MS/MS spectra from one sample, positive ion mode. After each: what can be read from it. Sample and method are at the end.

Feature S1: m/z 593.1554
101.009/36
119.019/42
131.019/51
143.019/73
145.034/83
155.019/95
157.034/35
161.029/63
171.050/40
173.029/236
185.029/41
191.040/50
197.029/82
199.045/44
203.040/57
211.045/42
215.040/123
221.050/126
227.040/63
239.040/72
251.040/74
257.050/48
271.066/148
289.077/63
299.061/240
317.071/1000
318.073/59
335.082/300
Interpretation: Unassigned. Collision energy 27.5.

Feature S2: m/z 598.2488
89.039/45 "C7H5+"
107.049/15
117.034/56 "C8H5O+"
135.044/146 "C8H7O2+"
145.028/103 "C9H5O2+"
163.039/1000 "C9H7O3+"
164.042/20
167.070/12
173.060/10
205.086/23
237.075/97 "C12H13O5+"
419.171/10
Interpretation: C28H40NO13+; most likely C28H36O13 as [M+NH4]+. No structure assigned. (p = 0.97). Collision energy 27.5.

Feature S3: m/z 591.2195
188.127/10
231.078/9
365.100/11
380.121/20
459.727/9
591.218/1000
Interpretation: Not annotated. Collision energy 27.5.

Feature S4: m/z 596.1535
55.019/245 "C3H3O+"
84.045/298 "C4H6NO+"
85.029/89 "C4H5O2+"
97.029/102 "C5H5O2+"
112.040/175 "C5H6NO2+"
115.039/754 "C5H7O3+"
123.044/112 "C7H7O2+"
127.021/157 "C6H7OS+"
127.039/89 "C6H7O3+"
129.066/151 "C5H9N2O2+"
130.050/784 "C5H8NO3+"
135.026/93 "C8H7S+"
139.039/737 "C7H7O3+"
155.016/278 "C7H7O2S+"
163.021/130 "C9H7OS+"
163.039/212 "C9H7O3+"
179.016/195 "C9H7O2S+"
183.011/419 "C8H7O3S+"
191.016/133
209.027/162 "C10H9O3S+"
249.076/100 "C13H13O5+"
282.042/149
303.032/191
312.053/193 "C13H14NO6S+"
329.080/1000 "C13H17N2O6S+"
383.090/151 "C16H19N2O7S+"
458.122/532 "C18H24N3O9S+"
521.122/126 "C23H25N2O10S+"
Interpretation: C25H30N3O12S+; most likely C25H29N3O12S as [M+H]+. No structure assigned. Likely class: Carboxylic acids and derivatives. (p = 0.97). Collision energy 27.5.
Structure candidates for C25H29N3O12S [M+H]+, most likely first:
NC(CCC(=O)NC(CSc1cc(C2Oc3cc(O)cc(O)c3CC2O)cc(O)c1O)C(=O)NCC(=O)O)C(=O)O (in silico) 0.06
NC(CCC(=O)NC(CSc1c(C2Oc3cc(O)cc(O)c3CC2O)ccc(O)c1O)C(=O)NCC(=O)O)C(=O)O (in silico) 0.05
none of these 0.89

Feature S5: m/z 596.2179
55.019/59 "C3H3O+"
57.034/17
59.050/17
69.034/109 "C4H5O+"
81.034/31
85.029/107 "C4H5O2+"
87.044/54 "C4H7O2+"
97.029/151 "C5H5O2+"
103.039/39
109.029/53 "C6H5O2+"
115.039/1000 "C5H7O3+"
123.044/25
127.039/76 "C6H7O3+"
133.049/108 "C5H9O4+"
139.039/49 "C7H7O3+"
141.055/21
145.050/38
175.060/34
177.055/15
199.060/29
203.071/15
207.065/30
217.070/99 "C9H13O6+"
231.065/59 "C13H11O4+"
249.075/120 "C13H13O5+"
259.081/70 "C11H15O7+"
277.091/42 "C11H17O8+"
329.080/22
Interpretation: C24H38NO16+; most likely C24H34O16 as [M+NH4]+. No structure assigned. (p = 0.99). Collision energy 27.5.

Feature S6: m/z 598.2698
55.018/10
57.034/48 "C3H5O+"
69.034/12
75.045/23
79.055/15
85.029/33
103.054/20
105.070/240 "C8H9+"
107.049/21
122.036/18
123.044/15
133.065/578 "C9H9O+"
137.060/1000 "C8H9O2+"
138.063/13
139.039/26
151.075/10
163.075/47 "C10H11O2+"
165.091/319 "C10H13O2+"
175.075/31
177.091/10
181.086/23
183.101/181 "C10H15O3+"
203.107/18
209.116/12
221.117/33
239.127/32
257.138/905 "C13H21O5+"
258.142/24
Interpretation: C25H44NO15+; most likely C25H40O15 as [M+NH4]+. No structure assigned. (p = 1.00). Collision energy 27.5.

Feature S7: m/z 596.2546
57.034/46 "C3H5O+"
69.034/35
81.034/18
85.029/105 "C4H5O2+"
97.029/70 "C5H5O2+"
103.055/269 "C8H7+"
105.070/39
109.029/20
123.044/27
127.039/35
130.041/53
131.049/1000 "C9H7O+"
133.065/45 "C9H9O+"
137.060/20
139.039/23
145.050/20
148.052/488 "C9H8O2+•"
161.060/110 "C10H9O2+"
162.067/39
163.075/815 "C10H11O2+"
164.079/19
175.076/27
201.091/24
205.086/18
219.103/32
237.112/431 "C13H17O4+"
255.122/19
399.164/46 "C19H27O9+"
Interpretation: C25H42NO15+; most likely C25H38O15 as [M+NH4]+. No structure assigned. (p = 0.99). Collision energy 27.5.

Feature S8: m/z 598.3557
60.045/46 "C2H6NO+"
86.097/1000 "C5H12N+"
98.096/96 "C6H12N+"
99.056/41 "C4H7N2O+"
127.050/75 "C5H7N2O2+"
143.118/171 "C7H15N2O+"
145.061/57 "C5H9N2O3+"
154.159/72 "C10H20N+"
156.076/39
171.113/84 "C8H15N2O2+"
184.071/86 "C7H10N3O3+"
185.128/69 "C9H17N2O2+"
195.112/47 "C10H15N2O2+"
211.180/213 "C12H23N2O+"
213.123/40 "C10H17N2O3+"
239.175/55 "C13H23N2O2+"
252.134/55 "C12H18N3O3+"
258.145/39
270.145/66 "C12H20N3O4+"
326.181/48 "C13H28NO8+"
383.229/49 "C18H31N4O5+"
457.276/63 "C20H37N6O6+"
467.261/125 "C21H35N6O6+"
485.270/78 "C21H37N6O7+"
496.309/54 "C19H42N7O8+"
562.331/51
570.361/177 "C26H48N7O7+"
580.343/209 "C27H46N7O7+"
Interpretation: C27H48N7O8+; most likely C27H47N7O8 as [M+H]+. No structure assigned. Likely class: Carboxylic acids and derivatives. (p = 0.98). Collision energy 27.5.

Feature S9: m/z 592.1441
68.998/137 "C3HO2+"
123.044/1000 "C7H7O2+"
135.044/79 "C8H7O2+"
139.039/212 "C7H7O3+"
147.044/117 "C9H7O2+"
150.031/76
151.039/82 "C8H7O3+"
163.039/282 "C9H7O3+"
175.038/102 "C10H7O3+"
179.034/135 "C9H7O4+"
187.039/84 "C11H7O3+"
199.038/99 "C12H7O3+"
201.054/89 "C12H9O3+"
203.034/144 "C11H7O4+"
217.049/125 "C12H9O4+"
229.049/86 "C13H9O4+"
241.049/82 "C14H9O4+"
245.044/995 "C13H9O5+"
247.059/134
257.044/130 "C14H9O5+"
259.059/79
269.045/89 "C15H9O5+"
285.039/211 "C15H9O6+"
287.054/257 "C15H11O6+"
405.059/107 "C22H13O8+"
407.075/309 "C22H15O8+"
419.075/82 "C23H15O8+"
437.087/83 "C23H17O9+"
Interpretation: C30H26NO12+; most likely C30H22O12 as [M+NH4]+. No structure assigned. (p = 0.97). Collision energy 27.5.

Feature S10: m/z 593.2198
70.066/5
86.097/6
129.103/5
175.036/34 "C8H8NaO3+"
189.051/19
219.062/62 "C10H12NaO4+"
234.086/227 "C11H15NaO4+•"
235.092/8
247.095/6
351.104/85 "C15H20NaO8+"
363.104/7
365.120/79 "C16H22NaO8+"
381.115/8
431.167/62 "C21H28NaO8+"
563.208/8
593.220/1000 "C27H38NaO13+ precursor"
Interpretation: C27H38NaO13+; most likely C27H38O13 as [M+Na]+. No structure assigned. Likely class: Lignan glycosides. (p = 0.98). Collision energy 27.5.
Structure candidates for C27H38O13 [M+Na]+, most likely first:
COc1cc(C(O)C(CO)Oc2c(OC)cc(CCCO)cc2OC)ccc1OC1OC(CO)C(O)C(O)C1O 0.43
none of these 0.57

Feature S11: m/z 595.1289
73.029/13
85.029/54 "C4H5O2+"
113.024/18
121.028/22
153.018/31
165.018/15
213.054/12
287.054/1000 "C15H11O6+"
288.057/29
419.097/64 "C20H19O10+"
Interpretation: Ion formula probably C26H27O16+. Likely class: Flavonoids. (p = 0.79). Collision energy 27.5.
Structure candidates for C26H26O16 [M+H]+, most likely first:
O=C(O)C1OC(OC2C(Oc3c(O)cc4oc(-c5ccc(O)cc5)cc(=O)c4c3O)OCC(O)C2O)C(O)C(O)C1O 0.08
O=C(O)C1OC(Oc2c(-c3ccc(O)cc3)oc3cc(O)cc(O)c3c2=O)C(OC2OCC(O)(CO)C2O)C(O)C1O 0.04
none of these 0.88

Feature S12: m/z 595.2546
391.191/109
392.198/45
398.150/48 "C24H20N3O3+"
405.207/79
407.222/37
419.181/38
430.177/39
434.211/42 "C30H28NO2+"
442.178/36
449.197/45
451.208/99
464.220/38
465.228/38
489.229/58
490.203/61 "C32H28NO4+"
493.224/118 "C30H29N4O3+"
507.241/119
517.226/78
535.232/97
537.248/51 "C32H33N4O4+"
539.264/147 "C32H35N4O4+"
551.229/155 "C32H31N4O5+"
563.228/468 "C33H31N4O5+"
566.251/209 "C33H34N4O5+•"
567.259/1000 "C33H35N4O5+"
568.264/58
577.245/140 "C34H33N4O5+"
595.254/766 "C34H35N4O6+ precursor"
Interpretation: C34H35N4O6+; most likely C34H34N4O6 as [M+H]+. No structure assigned. Likely class: Tetrapyrroles and derivatives. (p = 0.90). Collision energy 27.5.
Structure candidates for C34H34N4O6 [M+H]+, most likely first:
COC(=O)CCC1=C(C)c2cc3[nH]c(cc4nc(cc5[nH]c(cc1n2)c(CCC(=O)OC)c5C)C(C=O)=C4C)c(C=O)c3C 0.38
none of these 0.62

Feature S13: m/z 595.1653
119.049/15
153.018/37
271.060/1000 "C15H11O5+"
272.063/28
287.054/27
Interpretation: Ion formula C27H31O15+; adduct and structure open. Likely class: Flavonoids. (p = 1.00). Collision energy 27.5.

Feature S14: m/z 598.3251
55.055/230 "C4H7+"
57.071/261 "C4H9+"
67.055/956 "C5H7+"
69.071/318 "C5H9+"
70.066/239
79.055/294 "C6H7+"
81.070/935 "C6H9+"
83.086/232 "C6H11+"
88.076/337
91.055/255 "C7H7+"
93.070/307 "C7H9+"
95.086/950 "C7H11+"
102.092/208
105.034/200 "C7H5O+"
105.070/191 "C8H9+"
107.086/248 "C8H11+"
109.102/428 "C8H13+"
121.101/340 "C9H13+"
123.117/257 "C9H15+"
133.101/245 "C10H13+"
149.060/1000 "C9H9O2+"
193.049/188 "C10H9O4+"
245.226/700 "C18H29+"
263.237/911 "C18H31O+"
284.295/816 "C18H38NO+"
297.075/188
337.274/574 "C21H37O3+"
341.102/841
Interpretation: Ion formula C27H52NO11S+; adduct and structure open. (p = 0.93). Collision energy 27.5.

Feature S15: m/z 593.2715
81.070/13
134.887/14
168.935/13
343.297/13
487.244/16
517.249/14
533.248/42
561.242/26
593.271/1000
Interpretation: No confident match or formula. Collision energy 27.5.

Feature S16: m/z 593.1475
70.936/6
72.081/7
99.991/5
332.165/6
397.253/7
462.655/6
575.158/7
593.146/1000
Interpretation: Not annotated. Collision energy 27.5.

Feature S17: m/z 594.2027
55.019/44 "C3H3O+"
59.050/18
69.034/89 "C4H5O+"
81.034/27
85.029/71 "C4H5O2+"
87.045/54 "C4H7O2+"
97.029/135 "C5H5O2+"
99.045/11
109.029/32
115.039/1000 "C5H7O3+"
116.043/11
121.029/175 "C7H5O2+"
127.039/43 "C6H7O3+"
133.050/160 "C5H9O4+"
145.049/37
187.060/14
235.060/21
241.071/14
259.081/113 "C11H15O7+"
277.092/57 "C11H17O8+"
397.112/32
Interpretation: C24H36NO16+; most likely C24H32O16 as [M+NH4]+. No structure assigned. Likely class: Saccharolipids. (p = 0.99). Collision energy 27.5.

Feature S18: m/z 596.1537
55.019/110 "C3H3O+"
83.061/113 "C4H7N2+"
84.045/229 "C4H6NO+"
112.040/102 "C5H6NO2+"
123.044/93 "C7H7O2+"
127.039/143 "C6H7O3+"
129.066/194 "C5H9N2O2+"
130.050/421 "C5H8NO3+"
139.039/739 "C7H7O3+"
145.061/167 "C5H9N2O3+"
148.052/119
149.005/101 "C8H5OS+"
155.016/278 "C7H7O2S+"
163.021/134 "C9H7OS+"
163.039/340 "C9H7O3+"
179.016/177 "C9H7O2S+"
181.032/238 "C9H9O2S+"
208.043/313 "C10H10NO2S+"
257.025/106 "C5H9N2O10+"
299.069/318
303.032/997
311.069/1000 "C13H15N2O5S+"
329.080/269 "C13H17N2O6S+"
383.090/227
449.100/184
458.122/289
503.111/173 "C23H23N2O9S+"
521.121/166 "C23H25N2O10S+"
Interpretation: C25H30N3O12S+; most likely C25H29N3O12S as [M+H]+. No structure assigned. Likely class: Carboxylic acids and derivatives. (p = 0.93). Collision energy 27.5.
Structure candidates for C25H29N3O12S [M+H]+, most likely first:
NC(CCC(=O)NC(CSc1c(C2Oc3cc(O)cc(O)c3CC2O)ccc(O)c1O)C(=O)NCC(=O)O)C(=O)O (in silico) 0.09
NC(CCC(=O)NC(CSc1cc(C2Oc3cc(O)cc(O)c3CC2O)cc(O)c1O)C(=O)NCC(=O)O)C(=O)O (in silico) 0.06
none of these 0.85

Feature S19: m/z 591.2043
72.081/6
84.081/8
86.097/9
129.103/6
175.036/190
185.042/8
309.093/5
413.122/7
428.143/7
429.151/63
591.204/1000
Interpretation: No confident match or formula. Collision energy 27.5.

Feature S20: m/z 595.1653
85.029/16
119.049/15
153.018/42 "C7H5O4+"
271.060/1000 "C15H11O5+"
272.063/24
287.055/64 "C15H11O6+"
Interpretation: Ion formula C27H31O15+; adduct and structure open. Likely class: Flavonoids. (p = 1.00). Collision energy 27.5.

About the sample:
Source given for the study: Clematis chinensis
Mass spectrometer: Q Exactive
Study: Reference metabolome of Clematis chinensis, several tissues, redundant spectra removed
